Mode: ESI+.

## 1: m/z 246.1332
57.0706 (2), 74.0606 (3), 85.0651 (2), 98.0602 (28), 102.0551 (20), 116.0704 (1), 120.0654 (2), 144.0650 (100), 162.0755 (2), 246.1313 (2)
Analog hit: aminoadipic-acid-C7:0 | CCCCCCC(=O)NC(CCCC(=O)O)C(=O)O | [M+H]+ | delta -28.0313 | -C2H4. 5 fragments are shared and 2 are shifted. That gives C11H19NO5 ([M+H]+). The scaffold is a hypothesis. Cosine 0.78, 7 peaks. tR 1309 s.
Peak assignments: 57.0706 C4H9+; 85.0651 C5H9O+; 98.0602 C5H8NO+; 116.0704 C5H10NO2+; 144.0650 C6H10NO3+; 162.0755 C6H12NO4+; 246.1313 C11H20NO5+ precursor

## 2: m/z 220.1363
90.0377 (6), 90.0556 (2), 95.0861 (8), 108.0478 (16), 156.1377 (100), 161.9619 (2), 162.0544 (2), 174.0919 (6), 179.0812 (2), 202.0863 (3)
Ion C10H22NO2S+, likely [M+H]+ of C10H21NO2S; structure open. Confidence 0.96. tR 1318 s.
Peak assignments: 90.0377 C3H8NS+; 95.0861 C7H11+; 108.0478 C3H10NOS+; 156.1377 C9H18NO+

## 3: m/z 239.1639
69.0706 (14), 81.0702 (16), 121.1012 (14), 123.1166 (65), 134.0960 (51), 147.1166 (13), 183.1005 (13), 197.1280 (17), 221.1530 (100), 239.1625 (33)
The ion is C14H23O3+. Confidence 1.00. tR 1319 s.
Peak assignments: 69.0706 C5H9+; 81.0702 C6H9+; 121.1012 C9H13+; 123.1166 C9H15+; 147.1166 C11H15+; 183.1005 C10H15O3+; 221.1530 C14H21O2+; 239.1625 C14H23O3+ precursor

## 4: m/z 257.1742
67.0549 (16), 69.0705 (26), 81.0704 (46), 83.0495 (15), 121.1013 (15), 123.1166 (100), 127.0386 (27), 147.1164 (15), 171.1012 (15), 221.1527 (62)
Ion C14H25O4+, likely [M+H]+ of C14H24O4; structure open. Confidence 0.95. tR 1319 s.
Peak assignments: 67.0549 C5H7+; 69.0705 C5H9+; 81.0704 C6H9+; 83.0495 C5H7O+; 121.1013 C9H13+; 123.1166 C9H15+; 127.0386 C6H7O3+; 147.1164 C11H15+; 171.1012 C9H15O3+; 221.1527 C14H21O2+

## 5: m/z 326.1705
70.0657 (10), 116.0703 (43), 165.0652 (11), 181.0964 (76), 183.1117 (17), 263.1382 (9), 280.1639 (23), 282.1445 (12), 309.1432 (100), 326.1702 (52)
Ion C15H24N3O5+, likely [M+H]+ of C15H23N3O5; structure open. Confidence 0.76. tR 1319 s.
Peak assignments: 70.0657 C4H8N+; 116.0703 C5H10NO2+; 165.0652 C8H9N2O2+; 181.0964 C9H13N2O2+; 183.1117 C9H15N2O2+; 263.1382 C14H19N2O3+; 280.1639 C14H22N3O3+; 282.1445 C13H20N3O4+; 309.1432 C15H21N2O5+; 326.1702 C15H24N3O5+ precursor

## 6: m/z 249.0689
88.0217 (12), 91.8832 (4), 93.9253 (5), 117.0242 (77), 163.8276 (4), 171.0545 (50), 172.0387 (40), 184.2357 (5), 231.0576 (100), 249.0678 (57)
Ion C12H13N2O2S+, likely [M+H]+ of C12H12N2O2S; structure open. Confidence 0.81. tR 1321 s.
Peak assignments: 88.0217 C3H6NS+; 171.0545 C10H7N2O+; 172.0387 C10H6NO2+; 231.0576 C12H11N2OS+; 249.0678 C12H13N2O2S+ precursor

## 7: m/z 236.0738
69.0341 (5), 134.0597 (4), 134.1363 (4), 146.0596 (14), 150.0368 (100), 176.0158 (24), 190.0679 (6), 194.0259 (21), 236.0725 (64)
The ion is C12H14NO2S+. Confidence 0.93. tR 1328 s.
Peak assignments: 69.0341 C4H5O+; 146.0596 C9H8NO+; 150.0368 C8H8NS+; 176.0158 C9H6NOS+; 190.0679 C11H12NS+; 194.0259 C9H8NO2S+; 236.0725 C12H14NO2S+ precursor

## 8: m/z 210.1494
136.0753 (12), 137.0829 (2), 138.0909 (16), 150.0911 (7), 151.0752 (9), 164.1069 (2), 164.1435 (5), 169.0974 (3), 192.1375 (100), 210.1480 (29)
Ion C12H20NO2+, likely [M+H]+ of C12H19NO2; structure open. Confidence 1.00. tR 1333 s.
Peak assignments: 136.0753 C8H10NO+; 138.0909 C8H12NO+; 150.0911 C9H12NO+; 151.0752 C9H11O2+; 164.1435 C11H18N+; 192.1375 C12H18NO+; 210.1480 C12H20NO2+ precursor

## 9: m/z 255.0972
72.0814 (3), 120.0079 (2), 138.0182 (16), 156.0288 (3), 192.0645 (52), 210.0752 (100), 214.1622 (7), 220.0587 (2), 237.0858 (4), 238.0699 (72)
The ion is C11H15N2O5+. Confidence 1.00. tR 1334 s.
Peak assignments: 138.0182 C6H4NO3+; 192.0645 C10H10NO3+; 210.0752 C10H12NO4+; 238.0699 C11H12NO5+

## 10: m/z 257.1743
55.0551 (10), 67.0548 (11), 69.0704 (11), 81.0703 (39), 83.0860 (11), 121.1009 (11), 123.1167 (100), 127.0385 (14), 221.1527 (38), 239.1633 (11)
Ion C14H25O4+, likely [M+H]+ of C14H24O4; structure open. Confidence 0.96. tR 1377 s.
Peak assignments: 55.0551 C4H7+; 67.0548 C5H7+; 69.0704 C5H9+; 81.0703 C6H9+; 83.0860 C6H11+; 121.1009 C9H13+; 123.1167 C9H15+; 127.0385 C6H7O3+; 221.1527 C14H21O2+; 239.1633 C14H23O3+

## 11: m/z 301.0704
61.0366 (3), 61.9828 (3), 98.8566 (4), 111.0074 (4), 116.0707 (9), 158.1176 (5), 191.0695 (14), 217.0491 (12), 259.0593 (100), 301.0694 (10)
The ion is C16H13O6+. Confidence 1.00. tR 1385 s.
Peak assignments: 217.0491 C12H9O4+; 259.0593 C14H11O5+; 301.0694 C16H13O6+ precursor

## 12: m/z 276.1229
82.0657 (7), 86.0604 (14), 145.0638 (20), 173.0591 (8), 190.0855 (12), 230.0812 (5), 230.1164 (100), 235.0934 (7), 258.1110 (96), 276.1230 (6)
Ion C15H18NO4+, likely [M+H]+ of C15H17NO4; structure open. Confidence 0.95. tR 1402 s.
Peak assignments: 82.0657 C5H8N+; 86.0604 C4H8NO+; 145.0638 C10H9O+; 173.0591 C11H9O2+; 190.0855 C11H12NO2+; 230.0812 C13H12NO3+; 230.1164 C14H16NO2+; 258.1110 C15H16NO3+; 276.1230 C15H18NO4+ precursor

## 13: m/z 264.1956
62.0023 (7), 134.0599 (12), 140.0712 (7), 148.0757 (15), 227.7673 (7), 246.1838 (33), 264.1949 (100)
Ion C16H26NO2+, likely [M+H]+ of C16H25NO2; structure open. Confidence 0.92. tR 1403 s.
Peak assignments: 62.0023 C4N+; 134.0599 C8H8NO+; 140.0712 C7H10NO2+; 148.0757 C9H10NO+; 246.1838 C16H24NO+; 264.1949 C16H26NO2+ precursor

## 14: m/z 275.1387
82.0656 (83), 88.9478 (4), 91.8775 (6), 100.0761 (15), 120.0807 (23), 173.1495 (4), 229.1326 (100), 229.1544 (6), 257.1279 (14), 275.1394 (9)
Ion C15H19N2O3+, likely [M+H]+ of C15H18N2O3; structure open. Likely class: Carboxylic acids and derivatives. Confidence 0.97. tR 1415 s.
Peak assignments: 82.0656 C5H8N+; 100.0761 C5H10NO+; 120.0807 C8H10N+; 229.1326 C14H17N2O+; 257.1279 C15H17N2O2+; 275.1394 C15H19N2O3+ precursor

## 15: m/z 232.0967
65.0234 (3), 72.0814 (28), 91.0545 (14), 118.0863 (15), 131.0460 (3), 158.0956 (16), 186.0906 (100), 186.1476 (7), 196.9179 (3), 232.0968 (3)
The ion is C13H14NO3+. Confidence 0.99. tR 1419 s.
Peak assignments: 91.0545 C7H7+; 158.0956 C11H12N+; 186.0906 C12H12NO+; 232.0968 C13H14NO3+ precursor

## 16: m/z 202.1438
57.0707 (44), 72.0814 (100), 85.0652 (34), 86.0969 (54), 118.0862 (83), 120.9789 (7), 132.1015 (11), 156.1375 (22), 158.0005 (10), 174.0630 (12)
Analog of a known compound (CCCC(NC(=O)CC)C(=O)O); mass difference +28.0313, +C2H4. (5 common, 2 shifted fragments) That gives C10H19NO3 ([M+H]+). Treat the relationship as a lead only. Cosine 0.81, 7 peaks. tR 1420 s.
Peak assignments: 57.0707 C4H9+; 72.0814 C4H10N+; 85.0652 C5H9O+; 86.0969 C5H12N+; 118.0862 C5H12NO2+; 132.1015 C6H14NO2+; 156.1375 C9H18NO+

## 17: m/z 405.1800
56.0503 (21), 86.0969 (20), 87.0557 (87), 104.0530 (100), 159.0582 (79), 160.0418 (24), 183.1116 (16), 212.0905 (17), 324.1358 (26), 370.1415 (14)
Ion C16H29N4O6S+, likely [M+H]+ of C16H28N4O6S; structure open. Confidence 1.00. tR 1430 s.
Chance of each structure for C16H28N4O6S [M+H]+: CSCCC(NC=O)C(=O)NC(CC(N)=O)C(=O)NC(CC(C)C)C(=O)O (in silico), p=0.09; CCC(C)C(NC(=O)C(CC(N)=O)NC(=O)C(CCSC)NC=O)C(=O)O (in silico), p=0.03; none of these, p=0.88
Peak assignments: 56.0503 C3H6N+; 86.0969 C5H12N+; 87.0557 C3H7N2O+; 104.0530 C4H10NS+; 159.0582 C6H11N2OS+; 160.0418 C6H10NO2S+; 183.1116 C9H15N2O2+; 212.0905 C10H14NO4+; 324.1358 C15H22N3O3S+; 370.1415 C16H24N3O5S+

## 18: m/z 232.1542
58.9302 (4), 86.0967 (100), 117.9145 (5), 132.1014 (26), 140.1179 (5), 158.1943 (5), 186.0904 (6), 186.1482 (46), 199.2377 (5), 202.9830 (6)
The ion is C11H22NO4+. Likely class: Carboxylic acids and derivatives. Confidence 1.00. tR 1450 s.
Peak assignments: 86.0967 C5H12N+; 132.1014 C6H14NO2+; 186.1482 C10H20NO2+

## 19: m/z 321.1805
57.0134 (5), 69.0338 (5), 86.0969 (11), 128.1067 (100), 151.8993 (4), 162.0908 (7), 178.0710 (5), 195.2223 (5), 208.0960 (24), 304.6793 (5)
Ion C17H25N2O4+, likely [M+H]+ of C17H24N2O4; structure open. Likely class: Carboxylic acids and derivatives. Confidence 0.91. tR 1469 s.
Chance of each structure for C17H24N2O4 [M+H]+: CC(=O)NC(CC(C)C)C(=O)NC(Cc1ccccc1)C(=O)O, p=0.14; none of these, p=0.86
Peak assignments: 69.0338 C4H5O+; 86.0969 C5H12N+; 128.1067 C7H14NO+; 162.0908 C10H12NO+; 208.0960 C11H14NO3+

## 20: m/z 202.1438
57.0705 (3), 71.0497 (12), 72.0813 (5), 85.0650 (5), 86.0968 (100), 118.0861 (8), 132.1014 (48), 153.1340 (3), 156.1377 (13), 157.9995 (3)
Ion C10H20NO3+, likely [M+H]+ of C10H19NO3; structure open. Confidence 0.98. tR 1472 s.
Peak assignments: 71.0497 C4H7O+; 72.0813 C4H10N+; 85.0650 C5H9O+; 86.0968 C5H12N+; 118.0861 C5H12NO2+; 132.1014 C6H14NO2+; 156.1377 C9H18NO+

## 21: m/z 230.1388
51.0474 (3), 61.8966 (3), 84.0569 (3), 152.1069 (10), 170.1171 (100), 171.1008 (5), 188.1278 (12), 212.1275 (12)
The ion is C11H20NO4+. Confidence 1.00. tR 1490 s.
Peak assignments: 152.1069 C9H14NO+; 170.1171 C9H16NO2+; 171.1008 C9H15O3+; 188.1278 C9H18NO3+; 212.1275 C11H18NO3+

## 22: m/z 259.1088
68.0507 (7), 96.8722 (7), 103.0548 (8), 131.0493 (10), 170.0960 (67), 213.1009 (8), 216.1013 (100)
Ion C14H15N2O3+, likely [M+H]+ of C14H14N2O3; structure open. Confidence 0.95. tR 1494 s.
Chance of each structure for C14H14N2O3 [M+H]+: NC(=O)c1ccn(C(Cc2ccccc2)C(=O)O)c1 (in silico), p=0.13; none of these, p=0.87
Peak assignments: 68.0507 C4H6N+; 103.0548 C8H7+; 131.0493 C9H7O+; 170.0960 C12H12N+; 213.1009 C13H13N2O+; 216.1013 C13H14NO2+

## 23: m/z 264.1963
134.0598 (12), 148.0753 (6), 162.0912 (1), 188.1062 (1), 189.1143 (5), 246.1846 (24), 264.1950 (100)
Ion C16H26NO2+, likely [M+H]+ of C16H25NO2; structure open. Confidence 0.96. tR 1504 s.
Peak assignments: 134.0598 C8H8NO+; 148.0753 C9H10NO+; 246.1846 C16H24NO+; 264.1950 C16H26NO2+ precursor

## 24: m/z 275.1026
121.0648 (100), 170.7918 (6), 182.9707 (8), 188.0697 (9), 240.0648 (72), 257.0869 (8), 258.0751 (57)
Ion formula probably C14H15N2O4+. Confidence 0.80. tR 1506 s.
Peak assignments: 121.0648 C8H9O+; 188.0697 C11H10NO2+; 240.0648 C14H10NO3+; 258.0751 C14H12NO4+

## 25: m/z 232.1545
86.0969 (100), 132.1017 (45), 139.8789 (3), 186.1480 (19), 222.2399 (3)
The ion is C11H22NO4+. Confidence 1.00. tR 1507 s.
Peak assignments: 86.0969 C5H12N+; 132.1017 C6H14NO2+; 186.1480 C10H20NO2+

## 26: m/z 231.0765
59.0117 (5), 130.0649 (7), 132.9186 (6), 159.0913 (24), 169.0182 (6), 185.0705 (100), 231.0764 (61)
The ion is C12H11N2O3+. Confidence 0.99. tR 1542 s.
Peak assignments: 59.0117 C2H3O2+; 130.0649 C9H8N+; 159.0913 C10H11N2+; 185.0705 C11H9N2O+; 231.0764 C12H11N2O3+ precursor

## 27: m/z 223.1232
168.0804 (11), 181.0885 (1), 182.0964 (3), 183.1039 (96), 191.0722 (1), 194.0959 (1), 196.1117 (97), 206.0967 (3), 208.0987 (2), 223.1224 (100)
Ion C15H15N2+, likely [M+H]+ of C15H14N2; structure open. Confidence 0.99. tR 1543 s.
Peak assignments: 168.0804 C12H10N+; 196.1117 C14H14N+; 223.1224 C15H15N2+ precursor

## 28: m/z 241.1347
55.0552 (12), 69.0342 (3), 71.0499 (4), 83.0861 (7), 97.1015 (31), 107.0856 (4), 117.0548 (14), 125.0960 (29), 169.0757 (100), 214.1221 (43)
The ion is C15H17N2O+. Confidence 1.00. tR 1549 s.
Peak assignments: 55.0552 C4H7+; 83.0861 C6H11+; 97.1015 C7H13+; 107.0856 C8H11+; 125.0960 C8H13O+; 169.0757 C11H9N2+; 214.1221 C14H16NO+

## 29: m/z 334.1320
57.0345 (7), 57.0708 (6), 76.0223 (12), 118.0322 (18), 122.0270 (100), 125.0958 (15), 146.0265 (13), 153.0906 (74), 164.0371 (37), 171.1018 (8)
Ion C14H24NO6S+, likely [M+H]+ of C14H23NO6S; structure open. Confidence 0.97. tR 1565 s.
Peak assignments: 57.0345 C3H5O+; 57.0708 C4H9+; 76.0223 C2H6NS+; 118.0322 C4H8NOS+; 122.0270 C3H8NO2S+; 125.0958 C8H13O+; 146.0265 C5H8NO2S+; 153.0906 C9H13O2+; 164.0371 C5H10NO3S+; 171.1018 C9H15O3+

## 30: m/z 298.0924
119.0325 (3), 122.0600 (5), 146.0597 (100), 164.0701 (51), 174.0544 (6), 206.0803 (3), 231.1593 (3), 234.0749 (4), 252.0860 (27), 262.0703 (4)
Ion C13H16NO7+, likely [M+H]+ of C13H15NO7; structure open. Confidence 0.97. tR 1568 s.
Chance of each structure for C13H15NO7 [M+H]+: O=C(O)CC(NC(Cc1ccc(O)cc1)C(=O)O)C(=O)O, p=0.15; O=C(O)CC(O)C(=O)NC(Cc1ccc(O)cc1)C(=O)O, p=0.04; none of these, p=0.81
Peak assignments: 122.0600 C7H8NO+; 146.0597 C9H8NO+; 164.0701 C9H10NO2+; 174.0544 C10H8NO2+; 234.0749 C12H12NO4+; 252.0860 C12H14NO5+; 262.0703 C13H12NO5+

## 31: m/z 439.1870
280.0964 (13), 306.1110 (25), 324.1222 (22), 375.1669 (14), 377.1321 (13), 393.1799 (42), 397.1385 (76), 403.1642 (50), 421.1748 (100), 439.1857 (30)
Ion formula probably C24H27N2O6+. Confidence 0.57. tR 1571 s.
Peak assignments: 280.0964 C17H14NO3+; 306.1110 C19H16NO3+; 324.1222 C19H18NO4+; 393.1799 C23H25N2O4+; 397.1385 C21H21N2O6+; 403.1642 C24H23N2O4+; 421.1748 C24H25N2O5+; 439.1857 C24H27N2O6+ precursor

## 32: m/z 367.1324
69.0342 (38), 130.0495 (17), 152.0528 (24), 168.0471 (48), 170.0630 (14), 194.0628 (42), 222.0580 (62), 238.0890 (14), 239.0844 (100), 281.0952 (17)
Ion C17H23N2O5S+, likely [M+H]+ of C17H22N2O5S; structure open. Likely class: Carboxylic acids and derivatives. Confidence 0.92. tR 1586 s.
Peak assignments: 69.0342 C4H5O+; 130.0495 C5H8NO3+; 152.0528 C8H10NS+; 168.0471 C8H10NOS+; 170.0630 C8H12NOS+; 194.0628 C10H12NOS+; 222.0580 C11H12NO2S+; 238.0890 C12H16NO2S+; 239.0844 C11H15N2O2S+; 281.0952 C13H17N2O3S+

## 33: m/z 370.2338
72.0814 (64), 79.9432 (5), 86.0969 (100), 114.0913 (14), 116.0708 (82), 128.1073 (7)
Ion C18H32N3O5+, likely [M+H]+ of C18H31N3O5; structure open. Confidence 0.98. tR 1587 s.
Peak assignments: 72.0814 C4H10N+; 86.0969 C5H12N+; 114.0913 C6H12NO+; 116.0708 C5H10NO2+; 128.1073 C7H14NO+

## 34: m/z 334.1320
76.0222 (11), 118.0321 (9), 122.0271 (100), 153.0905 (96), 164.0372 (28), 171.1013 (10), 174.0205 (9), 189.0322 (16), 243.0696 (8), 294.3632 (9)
Ion C14H24NO6S+, likely [M+H]+ of C14H23NO6S; structure open. Confidence 0.95. tR 1595 s.
Peak assignments: 76.0222 C2H6NS+; 118.0321 C4H8NOS+; 122.0271 C3H8NO2S+; 153.0905 C9H13O2+; 164.0372 C5H10NO3S+; 171.1013 C9H15O3+; 174.0205 C6H8NO3S+; 243.0696 C11H15O4S+

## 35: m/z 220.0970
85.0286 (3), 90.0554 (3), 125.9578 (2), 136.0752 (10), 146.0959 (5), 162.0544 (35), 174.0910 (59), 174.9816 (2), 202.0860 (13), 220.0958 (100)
The ion is C12H14NO3+. Confidence 1.00. tR 1599 s.
Peak assignments: 85.0286 C4H5O2+; 90.0554 C3H8NO2+; 136.0752 C8H10NO+; 146.0959 C10H12N+; 162.0544 C9H8NO2+; 174.0910 C11H12NO+; 202.0860 C12H12NO2+; 220.0958 C12H14NO3+ precursor

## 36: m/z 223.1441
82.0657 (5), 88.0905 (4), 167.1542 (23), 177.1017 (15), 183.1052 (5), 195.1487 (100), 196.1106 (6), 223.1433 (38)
The ion is C12H19N2O2+. Confidence 0.90. tR 1599 s.
Peak assignments: 82.0657 C5H8N+; 167.1542 C10H19N2+; 177.1017 C10H13N2O+; 195.1487 C11H19N2O+; 223.1433 C12H19N2O2+ precursor

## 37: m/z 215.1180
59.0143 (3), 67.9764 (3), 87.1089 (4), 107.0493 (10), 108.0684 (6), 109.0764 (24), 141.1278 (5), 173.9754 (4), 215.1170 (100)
Ion C13H15N2O+, likely [M+H]+ of C13H14N2O; structure open. Confidence 0.94. tR 1625 s.
Peak assignments: 107.0493 C7H7O+; 109.0764 C6H9N2+; 215.1170 C13H15N2O+ precursor

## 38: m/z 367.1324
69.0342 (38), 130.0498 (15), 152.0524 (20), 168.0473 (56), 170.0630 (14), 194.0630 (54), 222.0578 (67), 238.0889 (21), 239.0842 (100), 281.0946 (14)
Ion C17H23N2O5S+, likely [M+H]+ of C17H22N2O5S; structure open. Likely class: Carboxylic acids and derivatives. Confidence 0.93. tR 1646 s.
Peak assignments: 69.0342 C4H5O+; 130.0498 C5H8NO3+; 152.0524 C8H10NS+; 168.0473 C8H10NOS+; 170.0630 C8H12NOS+; 194.0630 C10H12NOS+; 222.0578 C11H12NO2S+; 238.0889 C12H16NO2S+; 239.0842 C11H15N2O2S+; 281.0946 C13H17N2O3S+

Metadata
Organism: Streptomyces coelicolor
Instrument: Diones UltiMate 3000
Preparation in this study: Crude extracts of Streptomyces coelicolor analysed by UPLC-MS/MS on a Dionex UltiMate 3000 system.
Project: Streptomyces data August 2019
Keywords: Streptomyces
